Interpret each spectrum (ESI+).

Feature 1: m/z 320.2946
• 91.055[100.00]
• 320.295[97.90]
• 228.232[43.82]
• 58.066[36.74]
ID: C21H38NO+; most likely C21H38NO as [M]+. No structure assigned. Class: Benzene and substituted derivatives. Estimated probability 0.95. Elutes at 3.7 min.
Ranked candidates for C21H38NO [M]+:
benzyl-(12-hydroxydodecyl)-dimethylazanium, C[N+](C)(CCCCCCCCCCCCO)Cc1ccccc1, p=0.48
benzyl-(2-hydroxydodecyl)-dimethylazanium, CCCCCCCCCCC(O)C[N+](C)(C)Cc1ccccc1, p=0.12
benzyl-(11-hydroxydodecyl)-dimethylazanium, CC(O)CCCCCCCCCC[N+](C)(C)Cc1ccccc1, p=0.10
other, p=0.30
Assigned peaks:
58.066: C3H8N+
91.055: C7H7+
228.232: C14H30NO+ (loss of C7H8)
320.295: precursor

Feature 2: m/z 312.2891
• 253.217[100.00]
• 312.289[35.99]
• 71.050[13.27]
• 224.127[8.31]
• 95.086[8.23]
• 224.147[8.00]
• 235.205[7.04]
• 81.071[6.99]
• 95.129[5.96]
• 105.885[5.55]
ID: Ion formula C19H38NO2+; adduct and structure open. Estimated probability 0.98. Elutes at 4.2 min.
Assigned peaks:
71.050: C4H7O+
81.071: C6H9+
95.086: C7H11+
253.217: C16H29O2+ (loss of C3H9N)
312.289: precursor

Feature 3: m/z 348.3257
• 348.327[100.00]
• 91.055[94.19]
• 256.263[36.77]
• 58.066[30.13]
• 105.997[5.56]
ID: C23H42NO+; most likely C23H42NO as [M]+. No structure assigned. Class: Benzene and substituted derivatives. Estimated probability 0.95. Elutes at 4.3 min.
Ranked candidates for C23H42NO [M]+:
C[N+](C)(CCCCCCCCCCCCCCO)Cc1ccccc1 (in silico), p=0.18
other, p=0.82
Assigned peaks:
58.066: C3H8N+
91.055: C7H7+
348.327: precursor

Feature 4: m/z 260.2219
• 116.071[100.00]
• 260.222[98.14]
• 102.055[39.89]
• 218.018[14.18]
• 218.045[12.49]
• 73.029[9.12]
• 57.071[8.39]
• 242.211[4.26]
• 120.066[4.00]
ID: C14H30NO3+; most likely C14H29NO3 as [M+H]+. No structure assigned. Estimated probability 0.89. Elutes at 3.7 min.
Assigned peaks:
57.071: C4H9+
73.029: C3H5O2+ (loss of C11H25NO)
102.055: C4H8NO2+ (loss of C10H22O)
116.071: C5H10NO2+ (loss of C9H20O)
120.066: C4H10NO3+ (loss of C10H20)
260.222: precursor

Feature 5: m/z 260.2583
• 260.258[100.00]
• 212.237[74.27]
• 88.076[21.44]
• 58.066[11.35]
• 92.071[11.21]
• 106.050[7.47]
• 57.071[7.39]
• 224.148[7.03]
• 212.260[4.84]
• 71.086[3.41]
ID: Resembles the [M+H]+ spectrum of a known compound (CCCCCCCCCCCNC(C)(C)C(=O)O, m/z 258.2428); the precursor differs by +H2. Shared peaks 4, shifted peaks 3. Ion C15H34NO2+, neutral C15H33NO2. The formula is firmer than the structure. Elutes at 4.4 min.
Assigned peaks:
57.071: C4H9+
58.066: C3H8N+
71.086: C5H11+ (loss of C10H23NO2)
88.076: C4H10NO+ (loss of C11H24O)
212.237: C14H30N+ (loss of CH4O2)
260.258: precursor

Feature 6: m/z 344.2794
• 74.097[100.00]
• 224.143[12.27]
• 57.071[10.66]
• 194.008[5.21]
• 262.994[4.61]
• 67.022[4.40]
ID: Ion formula C19H38NO4+; adduct and structure open. Estimated probability 0.95. Elutes at 4.1 min.
Assigned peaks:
57.071: C4H9+
74.097: C4H12N+

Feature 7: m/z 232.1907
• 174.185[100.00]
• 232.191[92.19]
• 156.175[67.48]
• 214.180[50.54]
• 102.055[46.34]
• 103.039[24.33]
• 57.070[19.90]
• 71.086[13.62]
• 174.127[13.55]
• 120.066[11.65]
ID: C12H26NO3+; most likely C12H25NO3 as [M+H]+. No structure assigned. Class: Carboxylic acids and derivatives. Estimated probability 0.99. Elutes at 4.2 min.
Ranked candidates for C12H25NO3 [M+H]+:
CCCCCCCCN(CCO)C(=O)CO (in silico), p=0.12
other, p=0.88
Assigned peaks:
57.070: C4H9+ (loss of C8H17NO3)
71.086: C5H11+ (loss of C7H15NO3)
102.055: C4H8NO2+ (loss of C8H18O)
103.039: C4H7O3+ (loss of C8H19N)
120.066: C4H10NO3+ (loss of C8H16)
156.175: C10H22N+ (loss of C2H4O3)
174.185: C10H24NO+ (loss of C2H2O2)
214.180: C12H24NO2+ (loss of H2O)
232.191: precursor

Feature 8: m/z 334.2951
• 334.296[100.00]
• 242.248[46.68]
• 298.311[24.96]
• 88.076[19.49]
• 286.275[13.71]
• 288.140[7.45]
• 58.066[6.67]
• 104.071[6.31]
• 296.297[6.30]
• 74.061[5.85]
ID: Ion formula C18H40NO4+; adduct and structure open. Estimated probability 0.98. Elutes at 4.3 min.
Ranked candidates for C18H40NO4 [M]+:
CCCCCCCCCCCC[N+](CO)(CCO)CC(O)CO (in silico), p=0.12
CCCCCCCCCCCC[N+](CCO)(CCO)CC(O)O (in silico), p=0.04
other, p=0.84
Assigned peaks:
58.066: C3H8N+
74.061: C3H8NO+
88.076: C4H10NO+
104.071: C4H10NO2+
242.248: C15H32NO+ (loss of C3H8O3)
286.275: C17H36NO2+ (loss of CH4O2)
334.296: precursor

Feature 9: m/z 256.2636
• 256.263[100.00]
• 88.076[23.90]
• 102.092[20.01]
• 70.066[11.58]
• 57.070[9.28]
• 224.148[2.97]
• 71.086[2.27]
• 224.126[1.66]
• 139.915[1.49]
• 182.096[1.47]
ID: Ion formula C16H34NO+; adduct and structure open. Estimated probability 1.00. Elutes at 4.2 min.
Assigned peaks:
57.070: C4H9+ (loss of C12H25NO)
70.066: C4H8N+ (loss of C12H26O)
71.086: C5H11+ (loss of C11H23NO)
88.076: C4H10NO+ (loss of C12H24)
102.092: C5H12NO+ (loss of C11H22)
256.263: precursor

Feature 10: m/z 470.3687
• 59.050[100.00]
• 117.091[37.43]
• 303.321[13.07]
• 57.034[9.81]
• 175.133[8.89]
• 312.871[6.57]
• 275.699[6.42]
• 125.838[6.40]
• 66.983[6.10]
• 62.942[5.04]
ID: C23H52NO8+; most likely C23H48O8 as [M+NH4]+. No structure assigned. Class: Organooxygen compounds. Estimated probability 0.94. Elutes at 3.7 min.
Ranked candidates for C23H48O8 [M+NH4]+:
CCOCC(C)OCC(C)OCC(C)OCC(C)OCC(C)OCC(C)OCC(C)O, p=0.19
CCOC(C)COC(C)COC(C)COC(C)COC(C)COC(C)COC(C)CO, p=0.18
other, p=0.63
Assigned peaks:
57.034: C3H5O+
59.050: C3H7O+
117.091: C6H13O2+
175.133: C9H19O3+

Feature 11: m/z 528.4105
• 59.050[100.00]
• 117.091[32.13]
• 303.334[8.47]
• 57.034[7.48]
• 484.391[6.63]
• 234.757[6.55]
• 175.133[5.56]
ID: C26H58NO9+; most likely C26H54O9 as [M+NH4]+. No structure assigned. Estimated probability 0.93. Elutes at 4.1 min.
Ranked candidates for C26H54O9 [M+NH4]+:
CCOC(C)COC(C)COC(C)COC(C)COC(C)COC(C)COC(C)COC(C)CO, p=0.35
CCOCC(C)OCC(C)OCC(C)OCC(C)OCC(C)OCC(C)OCC(C)OCC(C)O, p=0.19
other, p=0.46
Assigned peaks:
57.034: C3H5O+
59.050: C3H7O+
117.091: C6H13O2+
175.133: C9H19O3+

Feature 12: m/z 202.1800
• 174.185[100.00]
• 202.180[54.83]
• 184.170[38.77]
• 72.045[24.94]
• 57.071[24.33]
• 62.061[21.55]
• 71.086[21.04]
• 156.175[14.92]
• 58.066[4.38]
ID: C11H24NO2+; most likely C11H23NO2 as [M+H]+. No structure assigned. Class: Carboxylic acids and derivatives. Estimated probability 0.99. Elutes at 4.3 min.
Ranked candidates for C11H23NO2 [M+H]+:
CCCCCCCCN(C=O)CCO (in silico), p=0.19
other, p=0.81
Assigned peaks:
57.071: C4H9+ (loss of C7H15NO2)
58.066: C3H8N+ (loss of C8H16O2)
62.061: C2H8NO+ (loss of C9H16O)
71.086: C5H11+ (loss of C6H13NO2)
72.045: C3H6NO+ (loss of C8H18O)
156.175: C10H22N+ (loss of CH2O2)
174.185: C10H24NO+ (loss of CO)
184.170: C11H22NO+ (loss of H2O)
202.180: precursor

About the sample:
Listed for the study as a whole: Botrytis cinerea, Bacillus subtilis
MS platform: Q Exactive HF
Study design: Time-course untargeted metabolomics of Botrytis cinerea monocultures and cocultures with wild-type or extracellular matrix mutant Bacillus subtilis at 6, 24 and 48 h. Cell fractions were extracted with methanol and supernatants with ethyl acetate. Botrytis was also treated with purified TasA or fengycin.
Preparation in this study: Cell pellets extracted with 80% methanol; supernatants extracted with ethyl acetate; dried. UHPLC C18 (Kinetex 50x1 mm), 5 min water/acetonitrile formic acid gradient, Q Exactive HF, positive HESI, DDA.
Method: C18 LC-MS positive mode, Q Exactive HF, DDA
Project: Botrytis-Bacillus - Interaction
MassIVE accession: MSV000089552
